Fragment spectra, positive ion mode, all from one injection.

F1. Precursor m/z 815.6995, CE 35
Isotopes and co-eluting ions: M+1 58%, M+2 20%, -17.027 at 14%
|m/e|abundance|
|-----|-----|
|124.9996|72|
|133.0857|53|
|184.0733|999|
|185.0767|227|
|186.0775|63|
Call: Fragments are those of a sphingomyelin. Mass fits SM 42:1;O2, C47H95N2O6P, as [M+H]+. Retention time: 9.8 min.
Peak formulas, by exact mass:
  124.9996 C2H6O4P+
  184.0733 C5H15NO4P+

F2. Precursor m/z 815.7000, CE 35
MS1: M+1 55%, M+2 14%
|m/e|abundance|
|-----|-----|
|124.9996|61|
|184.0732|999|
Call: Likely formula C47H95N2O6P ([M+H]+, ion C47H96N2O6P+). Likely class: Sphingolipids. Estimated probability 0.91. Retention time: 9.7 min.
Peak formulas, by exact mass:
  124.9996 C2H6O4P+
  184.0732 C5H15NO4P+

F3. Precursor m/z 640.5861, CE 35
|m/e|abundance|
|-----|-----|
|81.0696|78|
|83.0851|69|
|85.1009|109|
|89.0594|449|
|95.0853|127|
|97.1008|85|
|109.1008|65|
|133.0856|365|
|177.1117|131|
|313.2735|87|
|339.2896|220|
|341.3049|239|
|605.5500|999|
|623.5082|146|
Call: Fragments are those of a diacylglycerol. Mass fits DG 36:1, C39H74O5, as [M+NH4]+. Retention time: 9.7 min.
Peak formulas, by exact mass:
  81.0696 C6H9+
  83.0851 C6H11+
  85.1009 C6H13+
  95.0853 C7H11+
  97.1008 C7H13+
  109.1008 C8H13+
  313.2735 C19H37O3+
  339.2896 C21H39O3+
  341.3049 C21H41O3+
  605.5500 C39H73O4+

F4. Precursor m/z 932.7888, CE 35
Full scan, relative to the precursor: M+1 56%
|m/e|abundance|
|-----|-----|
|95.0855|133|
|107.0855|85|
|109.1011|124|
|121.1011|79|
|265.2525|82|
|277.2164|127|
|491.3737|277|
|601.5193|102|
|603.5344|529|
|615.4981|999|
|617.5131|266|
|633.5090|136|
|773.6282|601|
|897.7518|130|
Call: Best ion formula, uncertain: C57H106NO8+. Retention time: 9.8 min.
Peak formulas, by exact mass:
  95.0855 C7H11+
  107.0855 C8H11+
  109.1011 C8H13+
  121.1011 C9H13+
  265.2525 C18H33O+
  277.2164 C18H29O2+
  491.3737 C30H51O5+
  601.5193 C39H69O4+
  603.5344 C39H71O4+
  615.4981 C39H67O5+
  617.5131 C39H69O5+
  633.5090 C39H69O6+
  773.6282 C48H85O7+
  897.7518 C57H101O7+

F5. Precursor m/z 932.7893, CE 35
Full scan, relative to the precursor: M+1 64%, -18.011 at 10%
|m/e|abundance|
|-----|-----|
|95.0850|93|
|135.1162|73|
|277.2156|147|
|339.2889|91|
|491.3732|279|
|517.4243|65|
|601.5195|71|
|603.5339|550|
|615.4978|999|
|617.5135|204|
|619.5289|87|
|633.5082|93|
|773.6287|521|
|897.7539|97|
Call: Best ion formula, uncertain: C57H106NO8+. Retention time: 9.7 min.
Peak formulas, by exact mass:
  95.0850 C7H11+
  135.1162 C10H15+
  277.2156 C18H29O2+
  339.2889 C21H39O3+
  491.3732 C30H51O5+
  517.4243 C33H57O4+
  601.5195 C39H69O4+
  603.5339 C39H71O4+
  615.4978 C39H67O5+
  617.5135 C39H69O5+
  619.5289 C39H71O5+
  633.5082 C39H69O6+
  773.6287 C48H85O7+
  897.7539 C57H101O7+

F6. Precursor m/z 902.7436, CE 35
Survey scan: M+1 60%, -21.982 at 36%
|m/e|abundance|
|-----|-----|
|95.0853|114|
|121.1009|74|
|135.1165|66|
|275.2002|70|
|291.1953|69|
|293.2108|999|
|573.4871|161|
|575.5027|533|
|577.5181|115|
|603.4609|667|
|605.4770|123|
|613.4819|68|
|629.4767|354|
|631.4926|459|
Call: Level 3: C55H96O8 | [M+NH4]+ | TG 52:5;O2 or isomer. Compound class: triacylglycerol. Retention time: 9.7 min.
Peak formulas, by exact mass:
  293.2108 C18H29O3+
  575.5027 C37H67O4+
  631.4926 C39H67O6+

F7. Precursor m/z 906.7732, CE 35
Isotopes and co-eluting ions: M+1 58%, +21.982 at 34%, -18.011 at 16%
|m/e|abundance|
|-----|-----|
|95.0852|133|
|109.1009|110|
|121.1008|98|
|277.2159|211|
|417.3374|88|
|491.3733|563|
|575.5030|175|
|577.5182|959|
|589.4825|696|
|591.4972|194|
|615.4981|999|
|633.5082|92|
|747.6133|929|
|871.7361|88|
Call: Tentative: TG 52:3;O2 (C55H100O8, [M+NH4]+). Class: triacylglycerol. Retention time: 9.7 min.
Peak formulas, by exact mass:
  277.2159 C18H29O2+
  491.3733 C30H51O5+
  575.5030 C37H67O4+
  577.5182 C37H69O4+
  589.4825 C37H65O5+
  747.6133 C46H83O7+

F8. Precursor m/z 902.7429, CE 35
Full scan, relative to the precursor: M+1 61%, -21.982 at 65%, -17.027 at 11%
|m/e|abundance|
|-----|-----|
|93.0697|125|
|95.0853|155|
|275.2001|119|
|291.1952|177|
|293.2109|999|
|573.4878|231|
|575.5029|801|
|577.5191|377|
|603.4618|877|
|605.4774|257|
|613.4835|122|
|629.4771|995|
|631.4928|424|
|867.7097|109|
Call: Tentative: TG 52:5;O2 (C55H96O8, [M+NH4]+). Class: triacylglycerol. Retention time: 9.7 min.
Peak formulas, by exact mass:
  293.2109 C18H29O3+
  575.5029 C37H67O4+
  605.4774 C37H65O6+
  629.4771 C39H65O6+
  631.4928 C39H67O6+

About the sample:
Sample origin: Homo sapiens
Instrument: Obitrap ID-X Tribrid
Study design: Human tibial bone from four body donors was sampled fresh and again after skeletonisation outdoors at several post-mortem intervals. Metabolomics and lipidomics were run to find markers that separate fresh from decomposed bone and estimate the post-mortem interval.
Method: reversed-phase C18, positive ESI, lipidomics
Clinical group: deceased body donor
Time: 2-10 days (fresh, pre-placement)
Decomposition stage: Fresh
Material: tibial bone
Title: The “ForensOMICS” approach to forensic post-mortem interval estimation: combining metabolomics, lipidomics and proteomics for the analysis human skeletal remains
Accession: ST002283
